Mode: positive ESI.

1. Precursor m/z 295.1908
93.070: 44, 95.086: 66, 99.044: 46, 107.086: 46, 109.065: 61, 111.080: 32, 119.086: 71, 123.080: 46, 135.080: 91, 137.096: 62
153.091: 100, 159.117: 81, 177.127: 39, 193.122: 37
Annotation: Likely formula C17H26O4 ([M+H]+, ion C17H27O4+). Confidence 0.81. Observed at 5.3 min.
Peaks:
  93.070 C7H9+
  95.086 C7H11+
  99.044 C5H7O2+
  107.086 C8H11+
  109.065 C7H9O+
  111.080 C7H11O+
  119.086 C9H11+
  137.096 C9H13O+
  153.091 C9H13O2+
  159.117 C12H15+
  177.127 C12H17O+
  193.122 C12H17O2+

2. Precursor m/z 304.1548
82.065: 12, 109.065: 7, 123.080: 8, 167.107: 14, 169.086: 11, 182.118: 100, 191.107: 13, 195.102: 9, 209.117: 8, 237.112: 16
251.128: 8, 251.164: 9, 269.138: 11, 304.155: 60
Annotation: [M+H]+ of C17H21NO4: Cocaine, COC(=O)C1C(OC(=O)c2ccccc2)CC2CCC1N2C, or an isomer much like it. Confidence 0.92. Observed at 5.1 min.
Peaks:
  82.065 C5H8N+
  109.065 C7H9O+
  167.107 C10H15O2+
  169.086 C9H13O3+
  182.118 C10H16NO2+
  191.107 C12H15O2+
  195.102 C11H15O3+
  209.117 C12H17O3+
  237.112 C13H17O4+
  251.128 C14H19O4+
  304.155 C17H22NO4+ (precursor)
Ranked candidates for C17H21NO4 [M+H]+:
  Cocaine, COC(=O)C1C(OC(=O)c2ccccc2)CC2CCC1N2C, p=0.22
  not listed, p=0.78

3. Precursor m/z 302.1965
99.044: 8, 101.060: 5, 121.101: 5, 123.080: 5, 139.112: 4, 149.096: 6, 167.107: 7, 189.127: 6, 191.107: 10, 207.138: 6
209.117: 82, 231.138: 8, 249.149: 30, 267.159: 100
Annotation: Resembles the [M+NH4]+ spectrum of Cyperanic acid (C=C(C(=O)O)C1CCC2(C)CCC(O)C2(C(C)=O)C1, m/z 284.1856); the precursor differs by +H2O. Ion formula C15H28NO5+. Treat the relationship as a lead only. Observed at 5.2 min.
Peaks:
  189.127 C13H17O+
  191.107 C12H15O2+
  207.138 C13H19O2+
  209.117 C12H17O3+
  231.138 C15H19O2+
  249.149 C15H21O3+
  267.159 C15H23O4+

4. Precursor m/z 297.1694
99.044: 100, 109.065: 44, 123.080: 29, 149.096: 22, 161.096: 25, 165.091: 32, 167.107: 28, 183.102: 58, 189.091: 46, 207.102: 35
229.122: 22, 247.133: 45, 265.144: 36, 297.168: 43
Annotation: Composition C16H25O5+; not identified further. Confidence 0.99. Observed at 5.2 min.
Peaks:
  99.044 C5H7O2+
  109.065 C7H9O+
  161.096 C11H13O+
  165.091 C10H13O2+
  167.107 C10H15O2+
  183.102 C10H15O3+
  207.102 C12H15O3+
  229.122 C15H17O2+
  247.133 C15H19O3+
  265.144 C15H21O4+
  297.168 C16H25O5+ (precursor)

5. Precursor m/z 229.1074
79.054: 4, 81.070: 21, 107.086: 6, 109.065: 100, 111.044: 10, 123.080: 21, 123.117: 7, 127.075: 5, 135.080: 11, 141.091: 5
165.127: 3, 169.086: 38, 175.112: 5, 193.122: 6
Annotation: Likely formula C11H16O5 ([M+H]+, ion C11H17O5+). Confidence 0.93. Observed at 5.3 min.
Peaks:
  81.070 C6H9+
  107.086 C8H11+
  109.065 C7H9O+
  111.044 C6H7O2+
  123.117 C9H15+
  127.075 C7H11O2+
  141.091 C8H13O2+
  169.086 C9H13O3+

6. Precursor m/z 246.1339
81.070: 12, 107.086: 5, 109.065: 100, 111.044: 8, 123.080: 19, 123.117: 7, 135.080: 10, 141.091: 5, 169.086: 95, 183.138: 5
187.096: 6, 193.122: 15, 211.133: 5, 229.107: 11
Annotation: Likely formula C11H16O5 ([M+NH4]+, ion C11H20NO5+). Confidence 0.99. Observed at 5.3 min.
Peaks:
  81.070 C6H9+
  107.086 C8H11+
  109.065 C7H9O+
  111.044 C6H7O2+
  123.117 C9H15+
  141.091 C8H13O2+
  169.086 C9H13O3+
  187.096 C9H15O4+
  229.107 C11H17O5+

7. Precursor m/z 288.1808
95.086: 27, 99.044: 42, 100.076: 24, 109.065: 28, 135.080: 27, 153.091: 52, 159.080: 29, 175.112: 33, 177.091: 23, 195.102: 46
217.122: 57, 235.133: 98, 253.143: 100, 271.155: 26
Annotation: Composition C14H26NO5+; not identified further. Confidence 1.00. Observed at 4.8 min.
Peaks:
  95.086 C7H11+
  99.044 C5H7O2+
  109.065 C7H9O+
  153.091 C9H13O2+
  159.080 C11H11O+
  175.112 C12H15O+
  177.091 C11H13O2+
  195.102 C11H15O3+
  217.122 C14H17O2+
  235.133 C14H19O3+
  253.143 C14H21O4+
  271.155 C14H23O5+

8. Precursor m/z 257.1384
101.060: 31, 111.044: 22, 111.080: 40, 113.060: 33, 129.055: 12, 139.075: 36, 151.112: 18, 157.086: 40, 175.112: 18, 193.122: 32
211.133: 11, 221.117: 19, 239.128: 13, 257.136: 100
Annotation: No confident match or formula. Observed at 5.1 min.

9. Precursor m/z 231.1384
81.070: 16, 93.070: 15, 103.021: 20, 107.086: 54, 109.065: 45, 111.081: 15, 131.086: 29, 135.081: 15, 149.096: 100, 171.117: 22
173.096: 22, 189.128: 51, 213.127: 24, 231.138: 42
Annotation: Composition C15H19O2+; not identified further. Confidence 1.00. Observed at 5.1 min.
Peaks:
  81.070 C6H9+
  93.070 C7H9+
  107.086 C8H11+
  109.065 C7H9O+
  111.081 C7H11O+
  131.086 C10H11+
  171.117 C13H15+
  173.096 C12H13O+
  189.128 C13H17O+
  213.127 C15H17O+
  231.138 C15H19O2+ (precursor)

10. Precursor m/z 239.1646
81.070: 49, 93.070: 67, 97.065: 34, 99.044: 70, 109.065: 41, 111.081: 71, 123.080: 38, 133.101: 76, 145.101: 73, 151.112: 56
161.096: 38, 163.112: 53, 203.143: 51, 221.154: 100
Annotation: Composition C14H23O3+; not identified further. Confidence 1.00. Observed at 5.0 min.
Peaks:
  81.070 C6H9+
  93.070 C7H9+
  97.065 C6H9O+
  99.044 C5H7O2+
  109.065 C7H9O+
  111.081 C7H11O+
  151.112 C10H15O+
  161.096 C11H13O+
  163.112 C11H15O+
  203.143 C14H19O+
  221.154 C14H21O2+

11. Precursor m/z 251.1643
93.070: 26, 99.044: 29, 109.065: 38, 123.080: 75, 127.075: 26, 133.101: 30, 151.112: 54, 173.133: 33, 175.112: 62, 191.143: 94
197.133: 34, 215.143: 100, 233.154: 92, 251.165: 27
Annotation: Likely formula C15H22O3 ([M+H]+, ion C15H23O3+). Confidence 0.77. Observed at 4.9 min.
Peaks:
  93.070 C7H9+
  99.044 C5H7O2+
  109.065 C7H9O+
  127.075 C7H11O2+
  151.112 C10H15O+
  173.133 C13H17+
  175.112 C12H15O+
  191.143 C13H19O+
  197.133 C15H17+
  215.143 C15H19O+
  233.154 C15H21O2+
  251.165 C15H23O3+ (precursor)

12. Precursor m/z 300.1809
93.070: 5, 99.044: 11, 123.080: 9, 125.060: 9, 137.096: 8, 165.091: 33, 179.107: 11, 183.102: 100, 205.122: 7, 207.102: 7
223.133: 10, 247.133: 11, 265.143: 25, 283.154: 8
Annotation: Likely formula C15H22O5 ([M+NH4]+, ion C15H26NO5+). Confidence 0.98. Observed at 5.1 min.
Peaks:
  93.070 C7H9+
  99.044 C5H7O2+
  125.060 C7H9O2+
  137.096 C9H13O+
  165.091 C10H13O2+
  179.107 C11H15O2+
  183.102 C10H15O3+
  205.122 C13H17O2+
  207.102 C12H15O3+
  223.133 C13H19O3+
  247.133 C15H19O3+
  265.143 C15H21O4+
  283.154 C15H23O5+

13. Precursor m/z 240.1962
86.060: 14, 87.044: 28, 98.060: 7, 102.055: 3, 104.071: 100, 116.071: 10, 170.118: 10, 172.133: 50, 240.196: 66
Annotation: Composition C14H26NO2+; not identified further. Confidence 1.00. Observed at 5.0 min.
Peaks:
  86.060 C4H8NO+
  87.044 C4H7O2+
  98.060 C5H8NO+
  104.071 C4H10NO2+
  116.071 C5H10NO2+
  170.118 C9H16NO2+
  172.133 C9H18NO2+
  240.196 C14H26NO2+ (precursor)

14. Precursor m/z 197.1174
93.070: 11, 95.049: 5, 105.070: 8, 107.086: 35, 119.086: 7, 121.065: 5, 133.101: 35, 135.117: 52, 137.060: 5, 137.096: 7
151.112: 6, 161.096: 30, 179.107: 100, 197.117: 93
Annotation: Loliolide, C11H16O3, [M+H]+, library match (level 2). SMILES C12=CC(=O)OC1(C)CC(O)CC2(C)C. Compound class: Organoheterocyclic compounds / Benzofurans. Observed at 5.0 min.
Peaks:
  93.070 C7H9+
  95.049 C6H7O+
  105.070 C8H9+
  107.086 C8H11+
  119.086 C9H11+
  121.065 C8H9O+
  135.117 C10H15+
  137.060 C8H9O2+
  137.096 C9H13O+
  151.112 C10H15O+
  161.096 C11H13O+
  179.107 C11H15O2+
  197.117 C11H17O3+ (precursor)

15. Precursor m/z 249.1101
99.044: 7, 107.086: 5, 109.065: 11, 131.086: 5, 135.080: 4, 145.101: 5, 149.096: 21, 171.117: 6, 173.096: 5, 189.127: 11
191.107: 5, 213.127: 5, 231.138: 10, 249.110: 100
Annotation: Likely formula C12H18O4 ([M+Na]+, ion C12H18NaO4+). Confidence 0.92. Observed at 5.0 min.
Peaks:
  99.044 C5H7O2+
  107.086 C8H11+
  109.065 C7H9O+
  131.086 C10H11+
  173.096 C12H13O+
  191.107 C12H15O2+
  249.110 C12H18NaO4+ (precursor)

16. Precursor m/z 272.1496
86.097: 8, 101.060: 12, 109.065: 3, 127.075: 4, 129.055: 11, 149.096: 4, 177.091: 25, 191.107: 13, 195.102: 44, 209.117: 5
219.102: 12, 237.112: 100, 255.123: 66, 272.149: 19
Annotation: Composition C13H22NO5+; not identified further. Confidence 1.00. Observed at 5.1 min.
Peaks:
  101.060 C5H9O2+
  127.075 C7H11O2+
  129.055 C6H9O3+
  177.091 C11H13O2+
  191.107 C12H15O2+
  195.102 C11H15O3+
  209.117 C12H17O3+
  219.102 C13H15O3+
  237.112 C13H17O4+
  255.123 C13H19O5+
  272.149 C13H22NO5+ (precursor)

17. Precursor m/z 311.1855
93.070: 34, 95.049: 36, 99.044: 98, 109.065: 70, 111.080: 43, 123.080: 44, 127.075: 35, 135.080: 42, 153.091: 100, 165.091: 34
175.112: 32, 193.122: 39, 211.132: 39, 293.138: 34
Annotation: Not annotated. Observed at 4.8 min.

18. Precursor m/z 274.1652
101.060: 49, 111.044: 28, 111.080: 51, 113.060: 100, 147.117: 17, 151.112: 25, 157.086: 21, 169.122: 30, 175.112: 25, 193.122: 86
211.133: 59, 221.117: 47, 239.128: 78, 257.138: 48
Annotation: Composition C13H24NO5+; not identified further. Confidence 1.00. Observed at 5.1 min.
Peaks:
  101.060 C5H9O2+
  111.044 C6H7O2+
  111.080 C7H11O+
  113.060 C6H9O2+
  147.117 C11H15+
  151.112 C10H15O+
  157.086 C8H13O3+
  169.122 C10H17O2+
  175.112 C12H15O+
  193.122 C12H17O2+
  211.133 C12H19O3+
  221.117 C13H17O3+
  239.128 C13H19O4+
  257.138 C13H21O5+

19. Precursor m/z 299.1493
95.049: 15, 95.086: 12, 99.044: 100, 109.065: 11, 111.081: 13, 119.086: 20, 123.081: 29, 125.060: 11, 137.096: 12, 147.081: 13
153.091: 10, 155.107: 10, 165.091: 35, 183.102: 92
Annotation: Likely formula C15H22O6 ([M+H]+, ion C15H23O6+). Confidence 0.93. Observed at 5.3 min.
Peaks:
  95.049 C6H7O+
  95.086 C7H11+
  99.044 C5H7O2+
  109.065 C7H9O+
  111.081 C7H11O+
  119.086 C9H11+
  125.060 C7H9O2+
  137.096 C9H13O+
  147.081 C10H11O+
  153.091 C9H13O2+
  155.107 C9H15O2+
  165.091 C10H13O2+
  183.102 C10H15O3+

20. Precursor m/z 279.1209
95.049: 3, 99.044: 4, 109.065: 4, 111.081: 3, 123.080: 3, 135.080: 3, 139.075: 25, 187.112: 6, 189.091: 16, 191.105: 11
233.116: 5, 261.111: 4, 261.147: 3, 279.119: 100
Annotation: Likely formula C13H20O5 ([M+Na]+, ion C13H20NaO5+). Confidence 0.94. Observed at 5.2 min.
Peaks:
  95.049 C6H7O+
  99.044 C5H7O2+
  109.065 C7H9O+
  111.081 C7H11O+
  139.075 C8H11O2+
  187.112 C13H15O+
  189.091 C12H13O2+
  191.105 C10H16NaO2+
  233.116 C12H18NaO3+
  261.111 C13H18NaO4+
  279.119 C13H20NaO5+ (precursor)

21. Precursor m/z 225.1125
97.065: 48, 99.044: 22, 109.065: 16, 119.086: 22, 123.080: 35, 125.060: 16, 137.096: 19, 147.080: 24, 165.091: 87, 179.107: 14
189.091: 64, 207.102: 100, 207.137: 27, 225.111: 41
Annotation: Composition C12H17O4+; not identified further. Confidence 1.00. Observed at 4.8 min.
Peaks:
  97.065 C6H9O+
  99.044 C5H7O2+
  109.065 C7H9O+
  119.086 C9H11+
  125.060 C7H9O2+
  137.096 C9H13O+
  147.080 C10H11O+
  165.091 C10H13O2+
  179.107 C11H15O2+
  189.091 C12H13O2+
  207.102 C12H15O3+
  225.111 C12H17O4+ (precursor)

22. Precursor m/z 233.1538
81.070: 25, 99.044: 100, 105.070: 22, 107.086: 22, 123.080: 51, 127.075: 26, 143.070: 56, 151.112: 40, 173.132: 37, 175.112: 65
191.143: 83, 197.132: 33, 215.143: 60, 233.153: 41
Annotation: Composition C15H21O2+; not identified further. Confidence 1.00. Observed at 4.9 min.
Peaks:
  81.070 C6H9+
  99.044 C5H7O2+
  105.070 C8H9+
  107.086 C8H11+
  127.075 C7H11O2+
  151.112 C10H15O+
  173.132 C13H17+
  175.112 C12H15O+
  191.143 C13H19O+
  197.132 C15H17+
  215.143 C15H19O+
  233.153 C15H21O2+ (precursor)

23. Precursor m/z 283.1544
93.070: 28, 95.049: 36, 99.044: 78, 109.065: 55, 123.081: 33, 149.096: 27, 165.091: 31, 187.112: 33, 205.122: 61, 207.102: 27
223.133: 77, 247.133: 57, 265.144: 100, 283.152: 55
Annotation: Not annotated. Observed at 4.9 min.

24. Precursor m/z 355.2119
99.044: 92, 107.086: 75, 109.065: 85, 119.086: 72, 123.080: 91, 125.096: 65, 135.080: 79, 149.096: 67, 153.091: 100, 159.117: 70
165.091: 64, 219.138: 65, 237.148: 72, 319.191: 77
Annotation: Composition C19H31O6+; not identified further. Confidence 0.94. Observed at 5.1 min.
Peaks:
  99.044 C5H7O2+
  107.086 C8H11+
  109.065 C7H9O+
  119.086 C9H11+
  125.096 C8H13O+
  153.091 C9H13O2+
  159.117 C12H15+
  165.091 C10H13O2+
  219.138 C14H19O2+
  237.148 C14H21O3+
  319.191 C19H27O4+

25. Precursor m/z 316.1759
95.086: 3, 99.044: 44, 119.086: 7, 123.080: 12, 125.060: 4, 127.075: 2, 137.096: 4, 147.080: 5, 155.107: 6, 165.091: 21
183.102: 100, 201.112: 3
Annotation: Composition C15H26NO6+; not identified further. Confidence 1.00. Observed at 5.3 min.
Peaks:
  99.044 C5H7O2+
  119.086 C9H11+
  137.096 C9H13O+
  147.080 C10H11O+
  155.107 C9H15O2+
  165.091 C10H13O2+
  183.102 C10H15O3+

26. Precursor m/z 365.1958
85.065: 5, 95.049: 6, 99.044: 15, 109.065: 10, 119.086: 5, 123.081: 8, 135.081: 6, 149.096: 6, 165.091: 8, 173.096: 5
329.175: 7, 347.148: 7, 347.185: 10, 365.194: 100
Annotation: Composition C20H29O6+; not identified further. Confidence 0.99. Observed at 5.2 min.
Peaks:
  85.065 C5H9O+
  95.049 C6H7O+
  99.044 C5H7O2+
  109.065 C7H9O+
  119.086 C9H11+
  165.091 C10H13O2+
  173.096 C12H13O+
  329.175 C20H25O4+
  347.185 C20H27O5+
  365.194 C20H29O6+ (precursor)

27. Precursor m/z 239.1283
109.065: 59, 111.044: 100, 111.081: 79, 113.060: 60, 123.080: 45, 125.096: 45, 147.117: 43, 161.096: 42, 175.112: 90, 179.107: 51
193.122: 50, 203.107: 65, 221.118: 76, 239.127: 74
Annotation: Composition C13H19O4+; not identified further. Confidence 1.00. Observed at 5.1 min.
Peaks:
  109.065 C7H9O+
  111.044 C6H7O2+
  111.081 C7H11O+
  113.060 C6H9O2+
  125.096 C8H13O+
  147.117 C11H15+
  161.096 C11H13O+
  175.112 C12H15O+
  179.107 C11H15O2+
  193.122 C12H17O2+
  203.107 C13H15O2+
  221.118 C13H17O3+
  239.127 C13H19O4+ (precursor)

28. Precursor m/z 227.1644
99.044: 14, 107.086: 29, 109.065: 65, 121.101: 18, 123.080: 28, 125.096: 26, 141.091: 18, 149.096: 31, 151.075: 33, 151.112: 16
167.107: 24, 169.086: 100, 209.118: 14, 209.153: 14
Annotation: Likely formula C13H22O3 ([M+H]+, ion C13H23O3+). Confidence 0.94. Observed at 4.9 min.
Peaks:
  99.044 C5H7O2+
  107.086 C8H11+
  109.065 C7H9O+
  125.096 C8H13O+
  141.091 C8H13O2+
  151.112 C10H15O+
  167.107 C10H15O2+
  169.086 C9H13O3+
  209.153 C13H21O2+

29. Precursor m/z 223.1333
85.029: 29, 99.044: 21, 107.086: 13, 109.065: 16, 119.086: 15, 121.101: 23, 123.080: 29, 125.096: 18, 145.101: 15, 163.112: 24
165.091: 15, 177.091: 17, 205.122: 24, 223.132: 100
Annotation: Composition C13H19O3+; not identified further. Confidence 1.00. Observed at 4.9 min.
Peaks:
  85.029 C4H5O2+
  99.044 C5H7O2+
  107.086 C8H11+
  109.065 C7H9O+
  119.086 C9H11+
  125.096 C8H13O+
  163.112 C11H15O+
  165.091 C10H13O2+
  177.091 C11H13O2+
  205.122 C13H17O2+
  223.132 C13H19O3+ (precursor)

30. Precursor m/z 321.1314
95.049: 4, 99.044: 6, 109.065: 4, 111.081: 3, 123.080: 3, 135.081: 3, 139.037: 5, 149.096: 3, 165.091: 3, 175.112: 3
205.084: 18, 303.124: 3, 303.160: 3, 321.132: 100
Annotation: Likely formula C15H22O6 ([M+Na]+, ion C15H22NaO6+). Confidence 0.97. Observed at 5.2 min.
Peaks:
  95.049 C6H7O+
  99.044 C5H7O2+
  109.065 C7H9O+
  111.081 C7H11O+
  139.037 C5H8NaO3+
  165.091 C10H13O2+
  175.112 C12H15O+
  205.084 C10H14NaO3+
  321.132 C15H22NaO6+ (precursor)

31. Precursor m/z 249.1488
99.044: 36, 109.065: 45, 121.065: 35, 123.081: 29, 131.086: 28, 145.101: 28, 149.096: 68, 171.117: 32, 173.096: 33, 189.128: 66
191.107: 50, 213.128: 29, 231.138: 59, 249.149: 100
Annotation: Composition C15H21O3+; not identified further. Confidence 1.00. Observed at 5.3 min.
Peaks:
  99.044 C5H7O2+
  109.065 C7H9O+
  121.065 C8H9O+
  131.086 C10H11+
  171.117 C13H15+
  173.096 C12H13O+
  189.128 C13H17O+
  191.107 C12H15O2+
  213.128 C15H17O+
  231.138 C15H19O2+
  249.149 C15H21O3+ (precursor)

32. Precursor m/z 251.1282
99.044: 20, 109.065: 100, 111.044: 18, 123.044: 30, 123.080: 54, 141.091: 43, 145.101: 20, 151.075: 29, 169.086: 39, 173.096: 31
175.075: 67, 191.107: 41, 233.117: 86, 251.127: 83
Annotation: Composition C14H19O4+; not identified further. Confidence 1.00. Observed at 4.9 min.
Peaks:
  99.044 C5H7O2+
  109.065 C7H9O+
  111.044 C6H7O2+
  123.044 C7H7O2+
  141.091 C8H13O2+
  151.075 C9H11O2+
  169.086 C9H13O3+
  173.096 C12H13O+
  175.075 C11H11O2+
  191.107 C12H15O2+
  233.117 C14H17O3+
  251.127 C14H19O4+ (precursor)

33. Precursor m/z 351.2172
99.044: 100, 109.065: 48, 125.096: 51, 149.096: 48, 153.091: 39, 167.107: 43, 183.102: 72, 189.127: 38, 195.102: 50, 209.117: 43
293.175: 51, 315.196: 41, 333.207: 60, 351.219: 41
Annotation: Composition C20H31O5+; not identified further. Confidence 1.00. Observed at 5.1 min.
Peaks:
  99.044 C5H7O2+
  109.065 C7H9O+
  125.096 C8H13O+
  153.091 C9H13O2+
  167.107 C10H15O2+
  183.102 C10H15O3+
  189.127 C13H17O+
  195.102 C11H15O3+
  209.117 C12H17O3+
  293.175 C17H25O4+
  315.196 C20H27O3+
  333.207 C20H29O4+
  351.219 C20H31O5+ (precursor)

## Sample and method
Source given for the study: environmental samples
Acquired on: Q Exactive
Study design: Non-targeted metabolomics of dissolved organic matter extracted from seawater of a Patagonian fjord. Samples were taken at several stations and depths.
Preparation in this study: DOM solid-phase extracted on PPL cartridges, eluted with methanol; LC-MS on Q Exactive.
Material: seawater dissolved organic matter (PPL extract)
Setting: water depth 12 m
Extract: PPL solid-phase extraction, methanol
Title: DOM - Patagonia Fjord
MassIVE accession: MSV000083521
